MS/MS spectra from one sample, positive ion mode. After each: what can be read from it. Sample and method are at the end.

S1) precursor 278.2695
57.0707 / 19 <C4H9+>, 71.0863 / 16 <C5H11+>, 80.9486 / 3, 85.1019 / 17 <C6H13+>, 89.0604 / 62, 99.1175 / 4, 107.0708 / 100 <C4H11O3+>, 135.0443 / 5, 136.0478 / 5, 161.0598 / 3, 162.0632 / 7, 213.9229 / 5, 236.9399 / 2, 261.2428 / 32 <C15H33O3+ (NH3 lost)>
Assignment: Likely formula C15H32O3 ([M+NH4]+, ion C15H36NO3+). Class: Organooxygen compounds. Estimated probability 0.94. It comes off at 1848 s.
Chance of each structure for C15H32O3 [M+NH4]+: 2-(2-undecoxyethoxy)ethanol, CCCCCCCCCCCOCCOCCO 0.40; 2-[2-(9-methyldecoxy)ethoxy]ethanol, CC(C)CCCCCCCCOCCOCCO 0.05; something else 0.55

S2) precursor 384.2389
55.0550 / 22 <C4H7+>, 57.0707 / 21 <C4H9+ (piece *CCCC)>, 59.0499 / 5 <C3H7O+>, 83.0862 / 23 <C6H11+>, 101.0966 / 100 <C6H13O+ (piece *CCOCCCC)>, 142.1229 / 4 <C8H16NO+>, 249.1123 / 47, 367.2116 / 4
Assignment: C20H30O6, seen as [M+NH4]+. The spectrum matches Bis(2-butoxyethyl) phthalate, c1cccc(C(=O)OCCOCCCC)c1C(=O)OCCOCCCC (MSI level 2). Compound class: Benzenoids / Benzene and substituted derivatives. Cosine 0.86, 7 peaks. It comes off at 1877 s.

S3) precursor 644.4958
87.0447 / 6 <C4H7O2+>, 89.0604 / 100 <C4H9O2+>, 131.0704 / 3, 133.0862 / 68 <C6H13O3+>, 177.1124 / 21 <C8H17O4+>, 221.1393 / 4 <C10H21O5+>, 459.2807 / 36 <C20H43O11+>, 644.4952 / 22 <C32H70NO11+ (precursor)>
Assignment: Likely formula C32H66O11 ([M+NH4]+, ion C32H70NO11+). Class: Organooxygen compounds. Estimated probability 0.90. It comes off at 1905 s.
Chance of each structure for C32H66O11 [M+NH4]+: CCCCCCCCCCCCOCCOCCOCCOCCOCCOCCOCCOCCOCCOCCO 0.37; CC(C)CC(C)CC(CC(C)C)OCCOCCOCCOCCOCCOCCOCCOCCOCCOCCO 0.06; CCCCCCCCCCC(C)OCCOCCOCCOCCOCCOCCOCCOCCOCCOCCO (in silico) 0.04; something else 0.53

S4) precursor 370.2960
57.0707 / 7 <C4H9+>, 71.0863 / 20 <C5H11+>, 85.1018 / 12 <C6H13+>, 89.0604 / 17, 93.0704 / 2, 121.0652 / 30 <C8H9O+>, 133.0863 / 9, 139.0759 / 4 <C8H11O2+>, 147.0809 / 3, 165.0913 / 30 <C10H13O2+>, 209.1180 / 2, 227.1281 / 100 <C12H19O4+>, 353.2677 / 3
Assignment: Likely formula C21H36O4 ([M+NH4]+, ion C21H40NO4+). Class: Phenol ethers. Estimated probability 0.97. It comes off at 1923 s.
Chance of each structure for C21H36O4 [M+NH4]+: CCCCCCC(C)(C)c1ccc(OCCOCCOCCO)cc1 0.29; something else 0.71

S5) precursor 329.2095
57.0707 / 2 <C4H9+>, 71.0863 / 2 <C5H11+>, 85.1018 / 2, 98.9847 / 52, 100.0761 / 2, 129.0553 / 1, 147.0651 / 2, 174.9923 / 11, 176.9895 / 7, 252.9977 / 4, 329.2090 / 100 <C19H30NaO3+ (precursor)>
Assignment: The ion is C19H30NaO3+. Another ion of the same compound would help confirm this. Estimated probability 0.98. It comes off at 1904 s.

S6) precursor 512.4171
57.0707 / 2, 71.0862 / 2, 87.0448 / 3, 89.0604 / 100 <C4H9O2+>, 133.0862 / 79 <C6H13O3+>, 177.1124 / 23 <C8H17O4+>, 221.1389 / 3, 239.1494 / 4 <C10H23O6+>, 283.1761 / 4 <C12H27O7+>, 327.2018 / 84 <C14H31O8+>, 495.3899 / 8 <C26H55O8+ (NH3 lost)>, 512.4166 / 20 <C26H58NO8+ (precursor)>
Assignment: Likely formula C26H54O8 ([M+NH4]+, ion C26H58NO8+). Class: Organooxygen compounds. Estimated probability 0.96. It comes off at 1924 s.
Chance of each structure for C26H54O8 [M+NH4]+: Dodecylheptaglycol, CCCCCCCCCCCCOCCOCCOCCOCCOCCOCCOCCO 0.30; CCCCCCCCCCC(C)OCCOCCOCCOCCOCCOCCOCCO (in silico) 0.05; something else 0.65

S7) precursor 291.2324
55.0551 / 5 <C4H7+>, 67.0550 / 22 <C5H7+>, 69.0707 / 16 <C5H9+>, 79.0549 / 45 <C6H7+>, 81.0706 / 36 <C6H9+>, 83.0862 / 12 <C6H11+>, 90.9773 / 4, 91.0549 / 5 <C7H7+>, 93.0705 / 91 <C7H9+>, 95.0861 / 32 <C7H11+>, 97.1017 / 5 <C7H13+>, 105.0705 / 6 <C8H9+>, 107.0860 / 59 <C8H11+>, 109.1016 / 23 <C8H13+>, 119.0859 / 13 <C9H11+>, 121.1015 / 82 <C9H13+>, 123.1174 / 5 <C9H15+>, 131.0859 / 5 <C10H11+>, 133.1014 / 23 <C10H13+>, 135.1171 / 85 <C10H15+>, 145.1014 / 7 <C11H13+>, 147.1168 / 16 <C11H15+>, 149.1324 / 45 <C11H17+>, 159.1164 / 4 <C12H15+>, 161.1328 / 16 <C12H17+>, 163.1482 / 18 <C12H19+>, 171.1172 / 4, 173.1324 / 5 <C13H17+>, 175.1485 / 7 <C13H19+>, 177.1279 / 4 <C12H17O+>, 189.1265 / 4, 199.1476 / 4, 203.1443 / 4 <C14H19O+ (C5H12O lost)>, 241.1939 / 5, 259.2061 / 16 <C18H27O+ (CH4O lost)>, 291.2318 / 100 <C19H31O2+ (precursor)>
Assignment: The ion is C19H31O2+. Class: Fatty Acyls. Estimated probability 1.00. It comes off at 1942 s.

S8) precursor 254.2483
55.0549 / 8 <C4H7+>, 57.0707 / 13 <C4H9+>, 59.0499 / 18 <C3H7O+>, 69.0705 / 32 <C5H9+>, 71.0862 / 10 <C5H11+>, 81.0705 / 18 <C6H9+>, 82.9455 / 18, 83.0862 / 48 <C6H11+>, 85.1017 / 7 <C6H13+>, 87.0445 / 11, 93.0703 / 10 <C7H9+>, 95.0861 / 18 <C7H11+>, 97.0653 / 9 <C6H9O+>, 97.1016 / 32 <C7H13+>, 100.0762 / 13 <C5H10NO+>, 103.0757 / 12, 107.0858 / 8 <C8H11+>, 109.1017 / 11 <C8H13+>, 111.0809 / 11 <C7H11O+>, 111.1172 / 10 <C8H15+>, 114.0918 / 20 <C6H12NO+>, 121.1015 / 15 <C9H13+>, 123.1172 / 9 <C9H15+>, 125.0963 / 8 <C8H13O+>, 128.1075 / 10 <C7H14NO+>, 135.1169 / 28 <C10H15+>, 137.1327 / 10 <C10H17+>, 139.1119 / 8 <C9H15O+>, 149.1328 / 22, 151.0968 / 12, 163.1483 / 10, 219.2110 / 50 <C16H27+ (H2O + NH3 lost)>, 230.9630 / 12, 237.1700 / 14, 237.2211 / 34 <C16H29O+ (NH3 lost)>, 254.2480 / 100 <C16H32NO+ (precursor)>
Assignment: The ion is C16H32NO+. Estimated probability 0.99. It comes off at 1980 s.

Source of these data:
Sample origin: Piper methysticum
Acquired on: Q Exactive
Strain: Honokane
Material: stem
Data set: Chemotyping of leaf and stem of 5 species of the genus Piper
Keywords: piper
Accession: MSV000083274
